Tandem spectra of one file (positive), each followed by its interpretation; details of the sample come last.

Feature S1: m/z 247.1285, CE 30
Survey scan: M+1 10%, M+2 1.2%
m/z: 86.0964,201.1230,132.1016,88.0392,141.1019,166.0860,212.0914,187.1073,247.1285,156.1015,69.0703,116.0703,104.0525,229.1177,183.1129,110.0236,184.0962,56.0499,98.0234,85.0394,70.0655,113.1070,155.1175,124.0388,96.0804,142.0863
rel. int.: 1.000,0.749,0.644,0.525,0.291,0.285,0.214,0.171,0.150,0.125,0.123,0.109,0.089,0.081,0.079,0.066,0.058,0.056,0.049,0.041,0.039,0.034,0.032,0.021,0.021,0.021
ion: C5H12N+,C9H17N2O3+ (loss of CH2O2),C6H14NO2+,C3H6NO2+,C7H13N2O+,C9H12NO2+ (loss of CH7NO3),C10H14NO4+ (loss of H2O + NH3),C8H15N2O3+ (loss of C2H4O2),precursor,C8H14NO2+ (loss of C2H5NO3),C5H9+,C5H10NO2+,-,C10H17N2O4+ (loss of H2O),C9H15N2O2+ (loss of CH2O2 + H2O),C5H4NO2+,C9H14NO3+ (loss of CH5NO2),C3H6N+,C4H4NO2+,C3H5N2O+,C4H8N+,C6H13N2+,C8H15N2O+ (loss of C2H4O4),C6H6NO2+,-,-
Annotation: Putatively aspartylleucine (C10H18N2O5, [M+H]+): CC(C)CC(NC(=O)C(N)CC(=O)O)C(=O)O A positional isomer or stereoisomer could give the same spectrum. Belongs to Carboxylic acids and derivatives. It comes off at 3.3 min.

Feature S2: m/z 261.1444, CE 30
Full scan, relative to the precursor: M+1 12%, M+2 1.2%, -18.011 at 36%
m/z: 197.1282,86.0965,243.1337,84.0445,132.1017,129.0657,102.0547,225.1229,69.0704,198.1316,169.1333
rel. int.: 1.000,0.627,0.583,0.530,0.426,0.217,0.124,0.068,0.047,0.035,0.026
ion: C10H17N2O2+ (loss of CH2O2 + H2O),C5H12N+,C11H19N2O4+ (loss of H2O),C4H6NO+,C6H14NO2+,C5H9N2O2+,C4H8NO2+,C11H17N2O3+ (loss of 2 H2O),C5H9+,-,-
Annotation: Ion C11H21N2O5+, likely [M+H]+ of C11H20N2O5; structure open. Class: Carboxylic acids and derivatives. It comes off at 3.3 min.
Candidates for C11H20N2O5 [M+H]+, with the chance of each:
glutamylisoleucine, CCC(C)C(NC(=O)C(N)CCC(=O)O)C(=O)O, p=43%
Glu-Leu, CC(C)CC(NC(=O)C(N)CCC(=O)O)C(=O)O, p=3%
gamma-Glu-Ile, CCC(C)C(NC(=O)CCC(N)C(=O)O)C(=O)O, p=3%
not listed, p=51%

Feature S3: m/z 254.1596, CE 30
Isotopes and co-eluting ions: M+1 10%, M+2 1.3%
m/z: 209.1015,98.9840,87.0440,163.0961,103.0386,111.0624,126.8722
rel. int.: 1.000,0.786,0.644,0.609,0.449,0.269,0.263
ion: C8H17O6+ (loss of C2H7N),-,C4H7O2+,C7H15O4+ (loss of C3H9NO2),C4H7O3+,-,-
Annotation: Ion formula C10H24NO6+; adduct and structure open. It comes off at 3.5 min.

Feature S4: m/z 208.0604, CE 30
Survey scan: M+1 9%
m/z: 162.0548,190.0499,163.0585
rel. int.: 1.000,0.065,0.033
ion: C9H8NO2+ (loss of CH2O2),C10H8NO3+ (loss of H2O),-
Annotation: Ion C10H10NO4+, likely [M+H]+ of C10H9NO4; structure open. It comes off at 3.6 min.
Candidates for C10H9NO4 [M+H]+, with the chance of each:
2-(6-hydroxy-2-oxo-1,3-dihydroindol-3-yl)acetic acid, O=C(O)CC1C(=O)Nc2cc(O)ccc21, p=8%
2-(7-hydroxy-2-oxo-1,3-dihydroindol-3-yl)acetic acid, O=C(O)CC1C(=O)Nc2c(O)cccc21, p=7%
2-(5-hydroxy-2-oxo-1,3-dihydroindol-3-yl)acetic acid, O=C(O)CC1C(=O)Nc2ccc(O)cc21 (in silico), p=5%
not listed, p=80%

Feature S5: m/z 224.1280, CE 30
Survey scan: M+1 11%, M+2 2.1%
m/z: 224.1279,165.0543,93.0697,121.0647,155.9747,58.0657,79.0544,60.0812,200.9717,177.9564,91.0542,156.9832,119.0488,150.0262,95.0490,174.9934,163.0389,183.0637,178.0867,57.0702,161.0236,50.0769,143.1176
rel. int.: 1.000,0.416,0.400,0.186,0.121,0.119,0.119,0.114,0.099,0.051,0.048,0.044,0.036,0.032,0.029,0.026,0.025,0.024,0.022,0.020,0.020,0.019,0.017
ion: precursor,C9H9O3+ (loss of C3H9N),C7H9+,C8H9O+,-,C3H8N+,C6H7+,C3H10N+,-,-,C7H7+,-,C8H7O+,-,C6H7O+,-,-,-,C10H12NO2+ (loss of C2H6O),C4H9+,-,-,-
Annotation: Ion formula C12H18NO3+; adduct and structure open. It comes off at 3.8 min.

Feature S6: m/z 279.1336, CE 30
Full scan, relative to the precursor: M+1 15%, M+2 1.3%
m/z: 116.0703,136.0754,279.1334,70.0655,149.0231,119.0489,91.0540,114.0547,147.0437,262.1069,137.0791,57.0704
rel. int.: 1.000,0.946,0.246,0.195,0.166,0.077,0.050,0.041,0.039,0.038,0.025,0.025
ion: C5H10NO2+,C8H10NO+ tyrosine immonium,precursor,C4H8N+ pyrrolinium (proline/pyrrolidine immonium),C8H5O3+,C8H7O+,C7H7+ benzyl/tropylium,C5H8NO2+,C9H7O2+,C14H16NO4+ (loss of NH3),-,-
Annotation: [M+H]+, C14H18N2O4, NC(Cc1ccc(O)cc1)C(=O)N1CCCC1C(=O)O, tyrosyl-proline [level 2]. Class: Organic acids and derivatives / Carboxylic acids and derivatives. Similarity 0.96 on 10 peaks. It comes off at 3.9 min.

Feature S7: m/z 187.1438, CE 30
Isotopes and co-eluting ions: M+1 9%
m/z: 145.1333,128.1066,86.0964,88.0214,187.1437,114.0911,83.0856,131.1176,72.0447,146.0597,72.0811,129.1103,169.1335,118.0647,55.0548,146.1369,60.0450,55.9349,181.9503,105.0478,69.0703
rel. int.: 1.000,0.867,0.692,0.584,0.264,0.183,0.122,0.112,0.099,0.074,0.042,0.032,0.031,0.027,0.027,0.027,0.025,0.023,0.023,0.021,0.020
ion: C7H17N2O+ (loss of C2H2O),C7H14NO+ (loss of C2H5NO),C5H12N+,-,precursor,C6H12NO+ (loss of C3H7NO),-,C6H15N2O+ (loss of C3H4O),C3H6NO+,-,-,-,C9H17N2O+ (loss of H2O),-,-,-,C2H6NO+,-,-,-,C5H9+
Annotation: Level 3: C9H18N2O2 | [M+H]+ | N-(5-acetamidopentyl)acetamide or isomer | CC(=O)NCCCCCNC(C)=O. Belongs to Carboxylic acids and derivatives. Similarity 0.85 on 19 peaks. It comes off at 3.9 min.

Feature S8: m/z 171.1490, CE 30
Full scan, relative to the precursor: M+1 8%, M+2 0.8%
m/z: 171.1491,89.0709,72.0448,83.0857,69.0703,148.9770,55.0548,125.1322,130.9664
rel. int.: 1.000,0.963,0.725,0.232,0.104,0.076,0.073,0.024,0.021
ion: precursor,C3H9N2O+ (loss of C6H10),C3H6NO+ (loss of C6H13N),C6H11+ (loss of C3H8N2O),C5H9+,-,C4H7+,-,-
Annotation: Ion C9H19N2O+, likely [M+H]+ of C9H18N2O; structure open. It comes off at 4.0 min.
Candidates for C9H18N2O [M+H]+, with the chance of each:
3-Cyclohexyl-1,1-dimethylurea, CN(C)C(=O)NC1CCCCC1, p=28%
not listed, p=72%

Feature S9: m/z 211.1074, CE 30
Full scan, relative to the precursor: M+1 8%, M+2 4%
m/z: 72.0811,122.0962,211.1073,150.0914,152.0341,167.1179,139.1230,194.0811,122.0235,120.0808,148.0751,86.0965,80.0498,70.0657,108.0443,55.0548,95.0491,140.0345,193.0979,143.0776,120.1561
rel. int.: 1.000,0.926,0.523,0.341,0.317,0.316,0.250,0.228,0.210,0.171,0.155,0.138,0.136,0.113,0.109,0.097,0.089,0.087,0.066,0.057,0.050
ion: C4H10N+,C8H12N+ (loss of C2H3NO3),precursor,C9H12NO+ (loss of CH3NO2),C7H6NO3+ (loss of C3H9N),C9H15N2O+ (loss of CO2),C8H15N2+ (loss of C2O3),C10H12NO3+ (loss of NH3),C6H4NO2+ (loss of C4H11NO),C8H10N+ (loss of C2H5NO3),C9H10NO+ (loss of CH5NO2),C5H12N+,C5H6N+,C4H8N+,C6H6NO+,C4H7+,C6H7O+,C6H6NO3+ (loss of C4H9N),-,-,-
Annotation: Ion C10H15N2O3+, likely [M+H]+ of C10H14N2O3; structure open. It comes off at 4.0 min.
Candidates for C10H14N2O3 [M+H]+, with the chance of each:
NCCCCn1c(C=O)ccc1C(=O)O (in silico), p=12%
not listed, p=88%

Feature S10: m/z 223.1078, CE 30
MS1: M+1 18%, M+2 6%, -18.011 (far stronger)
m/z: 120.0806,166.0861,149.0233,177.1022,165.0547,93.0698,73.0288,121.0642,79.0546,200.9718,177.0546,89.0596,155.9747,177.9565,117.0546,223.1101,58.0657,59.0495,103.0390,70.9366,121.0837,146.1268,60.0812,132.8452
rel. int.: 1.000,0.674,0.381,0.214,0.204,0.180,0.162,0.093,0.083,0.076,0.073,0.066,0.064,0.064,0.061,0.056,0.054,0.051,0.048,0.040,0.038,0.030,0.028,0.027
ion: C8H10N+,C9H12NO2+ (loss of C2H3NO),-,C10H13N2O+ (loss of CH2O2),C9H9O3+ (loss of C2H6N2),C7H9+,-,C8H9O+,C6H7+,-,-,-,-,-,-,-,C3H8N+,-,-,-,-,-,C3H10N+,-
Annotation: Tentative: Glycyl-L-phenylalanine (C11H14N2O3, [M+H]+), c1ccccc1CC(NC(=O)CN)C(=O)O, or a close isomer. Class: Organic acids and derivatives > Carboxylic acids and derivatives. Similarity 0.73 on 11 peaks. It comes off at 4.4 min.

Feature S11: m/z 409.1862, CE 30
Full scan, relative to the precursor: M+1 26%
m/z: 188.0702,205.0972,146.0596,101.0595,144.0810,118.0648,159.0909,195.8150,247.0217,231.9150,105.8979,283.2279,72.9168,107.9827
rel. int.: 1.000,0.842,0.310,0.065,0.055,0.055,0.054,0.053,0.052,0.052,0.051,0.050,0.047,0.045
ion: C11H10NO2+,C11H13N2O2+,C9H8NO+,C5H9O2+,C10H10N+,C8H8N+,C10H11N2+,-,-,-,-,-,-,-
Annotation: Ion formula C22H25N4O4+; adduct and structure open. Class: Indoles and derivatives. It comes off at 4.4 min.

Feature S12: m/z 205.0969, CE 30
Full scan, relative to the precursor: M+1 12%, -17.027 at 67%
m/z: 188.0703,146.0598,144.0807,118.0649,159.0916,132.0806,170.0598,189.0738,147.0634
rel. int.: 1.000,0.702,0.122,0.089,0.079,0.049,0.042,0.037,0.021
ion: C11H10NO2+ (loss of NH3),C9H8NO+ (loss of C2H5NO),C10H10N+ (loss of CH3NO2),C8H8N+ (loss of C3H5NO2),C10H11N2+ (loss of CH2O2),C9H10N+ (loss of C2H3NO2),C11H8NO+ (loss of H2O + NH3),-,-
Annotation: Putatively Tryptophan (C11H12N2O2, [M+H]+): NC(Cc1c[nH]c2ccccc12)C(=O)O The isomer O=C(O)CNCc1c[nH]c2ccccc12 fits about as well. Belongs to Organoheterocyclic compounds > Indoles and derivatives. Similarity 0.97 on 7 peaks. It comes off at 4.4 min.

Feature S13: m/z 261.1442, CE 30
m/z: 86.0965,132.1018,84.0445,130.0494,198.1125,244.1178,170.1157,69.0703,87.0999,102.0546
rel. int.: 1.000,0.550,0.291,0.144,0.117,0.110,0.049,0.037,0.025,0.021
ion: C5H12N+,C6H14NO2+,C4H6NO+,C5H8NO3+,C10H16NO3+ (loss of CH5NO2),C11H18NO5+ (loss of NH3),-,-,-,C4H8NO2+
Annotation: [M+H]+ of gamma-Glutamylleucine (C11H20N2O5); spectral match. CC(C)CC(NC(=O)CCC(N)C(=O)O)C(=O)O No standard was run, so an isomer is possible. (Organic acids and derivatives > Carboxylic acids and derivatives). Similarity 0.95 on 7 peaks. It comes off at 4.4 min.

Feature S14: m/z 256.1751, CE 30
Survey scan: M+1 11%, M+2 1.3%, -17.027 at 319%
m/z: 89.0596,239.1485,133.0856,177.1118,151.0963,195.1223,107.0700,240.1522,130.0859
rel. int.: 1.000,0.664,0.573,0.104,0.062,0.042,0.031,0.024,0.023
ion: C4H9O2+,C10H23O6+ (loss of NH3),-,C8H17O4+ (loss of C2H9NO2),C6H15O4+,C8H19O5+ (loss of C2H7NO),-,-,-
Annotation: [M+NH4]+ of C10H22O6: pentaethylene glycol, OCCOCCOCCOCCOCCO. Class: Organooxygen compounds. It comes off at 4.4 min.
Candidates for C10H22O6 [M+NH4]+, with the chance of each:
pentaethylene glycol, OCCOCCOCCOCCOCCO, p=91%
not listed, p=9%

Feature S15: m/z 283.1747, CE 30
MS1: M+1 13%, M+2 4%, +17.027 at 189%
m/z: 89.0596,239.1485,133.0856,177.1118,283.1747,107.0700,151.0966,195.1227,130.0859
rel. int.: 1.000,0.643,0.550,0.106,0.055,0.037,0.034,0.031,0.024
ion: C4H9O2+,C10H23O6+ (loss of C2H4O),-,C8H17O4+,precursor,-,C6H15O4+,C8H19O5+ (loss of C4H8O2),-
Annotation: Putatively Hexaethylene glycol (C12H26O7, [M+H]+): OCCOCCOCCOCCOCCOCCO A positional isomer or stereoisomer could give the same spectrum. Belongs to Organic oxygen compounds / Organooxygen compounds. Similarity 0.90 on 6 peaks. It comes off at 4.5 min.

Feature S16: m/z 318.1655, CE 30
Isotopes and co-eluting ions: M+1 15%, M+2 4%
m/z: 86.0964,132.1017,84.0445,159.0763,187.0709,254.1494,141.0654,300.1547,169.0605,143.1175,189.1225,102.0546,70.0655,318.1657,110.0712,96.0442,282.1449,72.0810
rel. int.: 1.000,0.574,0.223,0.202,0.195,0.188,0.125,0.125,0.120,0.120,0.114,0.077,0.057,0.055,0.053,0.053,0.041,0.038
ion: C5H12N+,C6H14NO2+,C4H6NO+,C6H11N2O3+,C7H11N2O4+,C12H20N3O3+ (loss of CH2O2 + H2O),C6H9N2O2+,C13H22N3O5+ (loss of H2O),C7H9N2O3+,C7H15N2O+,C8H17N2O3+,C4H8NO2+,C4H8N+,precursor,C5H8N3+,C5H6NO+,C13H20N3O4+ (loss of 2 H2O),-
Annotation: Ion C13H24N3O6+, likely [M+H]+ of C13H23N3O6; structure open. Class: Carboxylic acids and derivatives. It comes off at 4.5 min.
Candidates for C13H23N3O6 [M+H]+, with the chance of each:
Glu-Gly-Leu, CC(C)CC(NC(=O)CNC(=O)C(N)CCC(=O)O)C(=O)O, p=16%
Glu-Gly-Ile, CCC(C)C(NC(=O)CNC(=O)C(N)CCC(=O)O)C(=O)O, p=8%
not listed, p=76%

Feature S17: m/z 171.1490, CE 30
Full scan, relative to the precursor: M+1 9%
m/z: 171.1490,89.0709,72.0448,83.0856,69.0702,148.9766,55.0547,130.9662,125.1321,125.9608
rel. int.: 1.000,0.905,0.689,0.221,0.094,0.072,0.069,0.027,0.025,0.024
ion: precursor,C3H9N2O+ (loss of C6H10),C3H6NO+ (loss of C6H13N),C6H11+ (loss of C3H8N2O),C5H9+,-,C4H7+,-,-,-
Annotation: Ion C9H19N2O+, likely [M+H]+ of C9H18N2O; structure open. It comes off at 4.5 min.
Candidates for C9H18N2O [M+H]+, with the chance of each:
3-Cyclohexyl-1,1-dimethylurea, CN(C)C(=O)NC1CCCCC1, p=28%
not listed, p=72%

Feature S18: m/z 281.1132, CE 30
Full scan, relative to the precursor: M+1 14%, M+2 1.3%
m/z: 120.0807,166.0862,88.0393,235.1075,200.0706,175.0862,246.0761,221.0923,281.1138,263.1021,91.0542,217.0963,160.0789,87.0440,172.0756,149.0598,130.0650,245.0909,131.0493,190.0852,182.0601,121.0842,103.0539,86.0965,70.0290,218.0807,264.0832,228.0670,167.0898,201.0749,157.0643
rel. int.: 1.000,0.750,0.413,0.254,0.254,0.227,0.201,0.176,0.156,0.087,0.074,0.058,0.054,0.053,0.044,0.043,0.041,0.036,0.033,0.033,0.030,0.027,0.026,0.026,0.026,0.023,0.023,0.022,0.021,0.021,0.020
ion: C8H10N+ phenylalanine immonium,C9H12NO2+,C3H6NO2+,C12H15N2O3+ (loss of CH2O2),C12H10NO2+ (loss of CH7NO3),C10H11N2O+,C13H12NO4+ (loss of H2O + NH3),C11H13N2O3+ (loss of C2H4O2),precursor,C13H15N2O4+ (loss of H2O),C7H7+ benzyl/tropylium,C12H13N2O2+ (loss of CH2O2 + H2O),-,-,C11H10NO+,C9H9O2+,C9H8N+,C13H13N2O3+ (loss of 2 H2O),C9H7O+,C11H12NO2+ (loss of C2H5NO3),C12H8NO+ (loss of CH9NO4),-,C8H7+,-,C3H4NO+,C12H12NO3+ (loss of CH5NO2),-,-,-,-,C11H9O+
Annotation: Putatively Asp-Phe (C13H16N2O5, [M+H]+): NC(CC(=O)O)C(O)=NC(Cc1ccccc1)C(=O)O. Belongs to Organic acids and derivatives / Carboxylic acids and derivatives. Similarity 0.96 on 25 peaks. It comes off at 4.6 min.

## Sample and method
Instrument: Thermo Scientific Q Exactive Plus
